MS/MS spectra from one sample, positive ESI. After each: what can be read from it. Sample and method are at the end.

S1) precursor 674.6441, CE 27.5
282.2790 = 0.09 C18H36NO+
265.2715 = 0.10
264.2681 = 1.00 C18H34N+
262.2525 = 0.34 C18H32N+
252.2679 = 0.08 C17H34N+
ID: Fragments are those of a ceramide. Mass fits Cer 44:3;O2, C44H83NO3, as [M+H]+.

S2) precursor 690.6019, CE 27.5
389.3045 = 0.35 C25H41O3+
342.3078 = 0.11
341.3042 = 1.00 C21H41O3+
315.2675 = 0.24 C22H35O+
297.2573 = 0.18 C22H33+
217.1949 = 0.11 C16H25+
203.1790 = 0.12 C15H23+
184.0730 = 0.14
135.1164 = 0.11 C10H15+
133.1007 = 0.20 C10H13+
131.0854 = 0.12 C10H11+
123.1164 = 0.10 C9H15+
121.1010 = 0.15 C9H13+
119.0852 = 0.15 C9H11+
109.1012 = 0.17 C8H13+
105.0697 = 0.19 C8H9+
97.1009 = 0.10 C7H13+
95.0854 = 0.33 C7H11+
93.0698 = 0.13 C7H9+
91.0539 = 0.16 C7H7+
85.1009 = 0.10 C6H13+
83.0852 = 0.12 C6H11+
81.0697 = 0.30 C6H9+
71.0855 = 0.17 C5H11+
69.0697 = 0.14 C5H9+
67.0542 = 0.19 C5H7+
57.0701 = 0.20 C4H9+
ID: Likely formula C43H76O5 ([M+NH4]+, ion C43H80NO5+). (p = 0.98).

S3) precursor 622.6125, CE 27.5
282.2787 = 0.10 C18H36NO+
265.2716 = 0.08
264.2681 = 1.00 C18H34N+
252.2681 = 0.08 C17H34N+
236.2368 = 0.04
82.0649 = 0.03
81.0696 = 0.02
ID: [M+H]+ of Cer 18:1;O2/22:0, C40H79NO3 (rule-based lipid annotation).

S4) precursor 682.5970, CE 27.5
521.4544 = 0.13 C33H61O4+ loss of C8H19NO2
494.4273 = 0.11
493.4241 = 0.68 C31H57O4+ loss of C10H23NO2
467.4083 = 0.15 C29H55O4+
466.3963 = 0.15
465.3930 = 1.00 C29H53O4+
439.3776 = 0.27 C27H51O4+
437.3617 = 0.26 C27H49O4+
411.3461 = 0.53 C25H47O4+
409.3299 = 0.09 C25H45O4+
384.3180 = 0.08
383.3147 = 0.60 C23H43O4+
183.1740 = 0.09 C12H23O+
155.1427 = 0.15 C10H19O+
135.1166 = 0.09 C10H15+
121.1009 = 0.12 C9H13+
109.1010 = 0.25 C8H13+
97.1010 = 0.11 C7H13+
95.0853 = 0.56 C7H11+
85.1010 = 0.21 C6H13+
83.0854 = 0.17 C6H11+
81.0697 = 0.41 C6H9+
71.0855 = 0.33 C5H11+
69.0699 = 0.15 C5H9+
67.0543 = 0.19 C5H7+
60.0809 = 0.09
57.0701 = 0.37 C4H9+
55.0544 = 0.10 C4H7+
ID: triacylglycerol; TG 38:1; C41H76O6; [M+NH4]+. Only the total of carbons and double bonds is known.

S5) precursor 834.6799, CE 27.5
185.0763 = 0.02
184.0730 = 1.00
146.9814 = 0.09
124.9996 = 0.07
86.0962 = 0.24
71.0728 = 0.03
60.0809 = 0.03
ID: Unassigned.

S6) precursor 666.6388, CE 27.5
648.6261 = 0.11 C42H82NO3+ loss of H2O
318.2997 = 0.10 C18H40NO3+
310.3089 = 0.06 C20H40NO+
300.2891 = 0.25 C18H38NO2+
283.2821 = 0.04
282.2786 = 0.39 C18H36NO+
265.2506 = 0.07
264.2682 = 0.35 C18H34N+
109.1010 = 0.05 C8H13+
102.1275 = 1.00 C6H16N+
97.1009 = 0.07 C7H13+
95.0853 = 0.08 C7H11+
83.0853 = 0.06 C6H11+
81.0697 = 0.08 C6H9+
74.0963 = 0.59 C4H12N+
69.0698 = 0.07 C5H9+
67.0542 = 0.05 C5H7+
60.0445 = 0.53 C2H6NO+
57.0700 = 0.05 C4H9+
ID: Likely formula C42H83NO4 ([M+H]+, ion C42H84NO4+). Likely class: Sphingolipids. (p = 0.96).

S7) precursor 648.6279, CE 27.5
282.2785 = 0.09 C18H36NO+
265.2715 = 0.09
264.2680 = 1.00 C18H34N+
252.2682 = 0.07 C17H34N+
82.0650 = 0.04 C5H8N+
ID: Lipid: Cer 18:1;O2/24:1 (C42H81NO3, [M+H]+).

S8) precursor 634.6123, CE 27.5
282.2785 = 0.08 C18H36NO+
268.2630 = 0.08 C17H34NO+
265.2715 = 0.08
264.2680 = 0.85 C18H34N+
252.2682 = 0.07 C17H34N+
251.2559 = 0.09
250.2524 = 1.00 C17H32N+
238.2524 = 0.08 C16H32N+
226.9508 = 0.28
158.9638 = 0.20
90.9765 = 0.17
82.0649 = 0.07 C5H8N+
ID: Lipid: Cer 41:2;O2 (C41H79NO3, [M+H]+).

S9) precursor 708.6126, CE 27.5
520.4412 = 0.07
519.4391 = 0.39 C33H59O4+ loss of C10H23NO2
492.4111 = 0.10
491.4085 = 0.54 C31H55O4+
463.3766 = 0.08 C29H51O4+
412.3495 = 0.12
411.3460 = 0.85 C25H47O4+
409.3302 = 0.07 C25H45O4+
265.2713 = 0.08
264.2682 = 0.12 C18H34N+
263.2361 = 0.08 C18H31O+
183.1742 = 0.07 C12H23O+
155.1427 = 0.13 C10H19O+
123.1166 = 0.08 C9H15+
121.1009 = 0.06 C9H13+
109.1010 = 0.20 C8H13+
95.0853 = 0.46 C7H11+
93.0697 = 0.08 C7H9+
85.1010 = 0.16 C6H13+
83.0853 = 0.10 C6H11+
81.0697 = 0.41 C6H9+
79.0541 = 0.06 C6H7+
71.0855 = 0.27 C5H11+
69.0698 = 0.06 C5H9+
67.0542 = 0.27 C5H7+
60.0558 = 1.00
59.0605 = 0.13
57.0701 = 0.25 C4H9+
ID: Lipid: TG 40:2 (C43H78O6, [M+NH4]+). Only the total of carbons and double bonds is known.

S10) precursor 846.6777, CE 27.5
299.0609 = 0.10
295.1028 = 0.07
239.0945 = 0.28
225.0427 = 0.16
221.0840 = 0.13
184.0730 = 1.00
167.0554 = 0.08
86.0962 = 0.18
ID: No annotation.

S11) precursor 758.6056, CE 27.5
299.0609 = 0.02
197.0805 = 0.11 C10H13O4+
185.0767 = 0.02
184.0730 = 1.00
124.9996 = 0.06 C2H6O4P+
121.1009 = 0.02
109.1010 = 0.04
95.0853 = 0.05 C7H11+
86.0962 = 0.13 C5H12N+
81.0698 = 0.05 C6H9+
60.0809 = 0.03
ID: The ion is C43H85NO7P+. (p = 0.99).

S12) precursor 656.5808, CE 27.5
495.4409 = 0.03
468.4122 = 0.09
467.4087 = 0.54 C29H55O4+ loss of C10H23NO2
440.3809 = 0.15
439.4403 = 0.03
439.3773 = 1.00 C27H51O4+
439.3153 = 0.03
412.3488 = 0.09
411.3460 = 0.73 C25H47O4+
383.3146 = 0.15 C23H43O4+
211.2051 = 0.05 C14H27O+
183.1741 = 0.10 C12H23O+
155.1427 = 0.12 C10H19O+
137.1322 = 0.05 C10H17+
123.1165 = 0.07 C9H15+
111.1167 = 0.03
109.1010 = 0.20 C8H13+
97.1009 = 0.05 C7H13+
95.0853 = 0.39 C7H11+
85.1010 = 0.21 C6H13+
83.0854 = 0.10 C6H11+
81.0697 = 0.24 C6H9+
71.0855 = 0.29 C5H11+
69.0698 = 0.06 C5H9+
67.0543 = 0.11 C5H7+
57.0701 = 0.33 C4H9+
55.0544 = 0.04
51.9340 = 0.03
ID: Level 3: TG 36:0 | C39H74O6 | [M+NH4]+.

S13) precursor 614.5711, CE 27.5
579.5327 = 0.24 C37H71O4+ loss of H2O + NH3
341.3040 = 1.00 C21H41O3+
313.2732 = 0.99 C19H37O3+
133.0855 = 0.22
95.0852 = 0.21 C7H11+
89.0595 = 0.31
71.0854 = 0.22 C5H11+
57.0700 = 0.22 C4H9+
ID: Lipid: DG 16:0_18:0 (C37H72O5, [M+NH4]+).

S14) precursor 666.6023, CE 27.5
631.5639 = 0.08 C41H75O4+ loss of H2O + NH3
368.3224 = 0.07
367.3198 = 0.55 C23H43O3+
340.2912 = 0.08
339.2885 = 0.71 C21H39O3+
135.1165 = 0.07 C10H15+
121.1008 = 0.07 C9H13+
109.1010 = 0.11 C8H13+
107.0853 = 0.06 C8H11+
102.1275 = 1.00
97.1010 = 0.11 C7H13+
95.0854 = 0.16 C7H11+
93.0696 = 0.05 C7H9+
83.0853 = 0.12 C6H11+
81.0697 = 0.13 C6H9+
74.0963 = 0.14
69.0699 = 0.12 C5H9+
68.9020 = 0.06
67.0543 = 0.10 C5H7+
57.0700 = 0.06 C4H9+
55.0543 = 0.05 C4H7+
ID: The ion is C41H80NO5+. (p = 0.97).

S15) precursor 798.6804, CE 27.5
282.2791 = 0.05 C18H36NO+
265.2712 = 0.04
264.2681 = 0.72 C18H34N+
252.2680 = 0.05 C17H34N+
250.2523 = 0.05 C17H32N+
185.0764 = 0.03
184.0731 = 1.00
124.9996 = 0.06
86.0962 = 0.14
82.0650 = 0.02
60.0809 = 0.03
ID: Head-group and chain ions give hexosylceramide: HexCer 18:1;O2/23:0, C47H91NO8, [M+H]+.

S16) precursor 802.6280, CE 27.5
185.0768 = 0.04
184.0731 = 1.00
124.9998 = 0.06 C2H6O4P+
95.0853 = 0.02
86.0962 = 0.14 C5H12N+
60.0808 = 0.03
ID: Level 3: PC 37:1 | C45H88NO8P | [M+H]+.

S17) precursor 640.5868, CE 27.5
606.5486 = 0.04
605.5486 = 0.17 C39H73O4+ loss of H2O + NH3
367.3196 = 0.12 C23H43O3+
342.3078 = 0.11
341.3042 = 1.00 C21H41O3+
340.2919 = 0.10
339.2886 = 0.98 C21H39O3+
313.2729 = 0.16 C19H37O3+
285.2780 = 0.03
135.1164 = 0.06 C10H15+
123.1166 = 0.04 C9H15+
121.1008 = 0.07 C9H13+
111.1167 = 0.06 C8H15+
109.1010 = 0.11 C8H13+
107.0852 = 0.03
102.1274 = 0.03
97.1010 = 0.11 C7H13+
95.0853 = 0.19 C7H11+
93.0696 = 0.05 C7H9+
85.1010 = 0.09 C6H13+
83.0854 = 0.14 C6H11+
81.0697 = 0.16 C6H9+
71.0854 = 0.14 C5H11+
69.0698 = 0.13 C5H9+
67.0543 = 0.08 C5H7+
57.0701 = 0.16 C4H9+
57.0336 = 0.03
55.0544 = 0.05 C4H7+
ID: DG 18:0_18:1, C39H74O5, [M+NH4]+; diacylglycerol by its class-specific fragments.

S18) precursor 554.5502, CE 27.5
554.5496 = 1.00 C35H72NO3+ precursor
311.2936 = 0.63 C20H39O2+
298.3099 = 0.25 C19H40NO+
283.2625 = 0.50 C18H35O2+
270.2784 = 0.39 C17H36NO+
88.0755 = 0.33
ID: The ion is C35H72NO3+. (p = 0.99).

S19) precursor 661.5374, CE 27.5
661.5355 = 1.00 C39H74NaO6+ precursor
659.8004 = 0.09
489.3897 = 0.31 C29H54NaO4+ loss of C10H20O2
467.4067 = 0.27 C27H56NaO4+ loss of C12H18O2
462.3593 = 0.09
461.3590 = 0.58 C27H50NaO4+
439.3763 = 0.32 C27H51O4+
433.3285 = 0.34 C25H46NaO4+
411.3459 = 0.24 C25H47O4+
405.2935 = 0.08
383.3136 = 0.08
155.1426 = 0.13 C10H19O+
123.1164 = 0.11 C9H15+
109.1010 = 0.39 C8H13+
97.1010 = 0.12 C7H13+
95.0853 = 0.69 C7H11+
85.1009 = 0.28 C6H13+
83.0854 = 0.12 C6H11+
81.0697 = 0.34 C6H9+
71.0854 = 0.43 C5H11+
69.0699 = 0.09 C5H9+
69.0447 = 0.09
68.8848 = 0.37
67.0542 = 0.27 C5H7+
57.0701 = 0.53 C4H9+
ID: Tentative composition C39H74NaO6+.

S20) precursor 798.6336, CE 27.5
264.2682 = 0.24 C18H34N+
252.2680 = 0.02
184.0731 = 1.00
124.9996 = 0.05 C2H6O4P+
86.0963 = 0.14 C5H12N+
60.0810 = 0.02
ID: Level 3: PC O-38:3 | C46H88NO7P | [M+H]+.

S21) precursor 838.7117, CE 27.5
292.2987 = 0.07 C20H38N+
282.2787 = 0.05 C18H36NO+
265.2719 = 0.05
264.2681 = 0.65 C18H34N+
252.2681 = 0.05 C17H34N+
226.9515 = 0.05
185.0762 = 0.05
184.0730 = 1.00
158.9640 = 0.04
146.9816 = 0.06
124.9995 = 0.07
86.0962 = 0.22
60.0808 = 0.05
ID: Lipid: HexCer 18:1;O2/26:1 (C50H95NO8, [M+H]+).

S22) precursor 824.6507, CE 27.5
397.3649 = 0.03
264.2680 = 0.26 C18H34N+
185.0766 = 0.03
184.0731 = 1.00
146.9813 = 0.04
124.9997 = 0.06 C2H6O4P+
86.0963 = 0.16 C5H12N+
60.0809 = 0.04
60.0557 = 0.05
ID: Likely formula C48H90NO7P ([M+H]+, ion C48H91NO7P+). (p = 0.92).
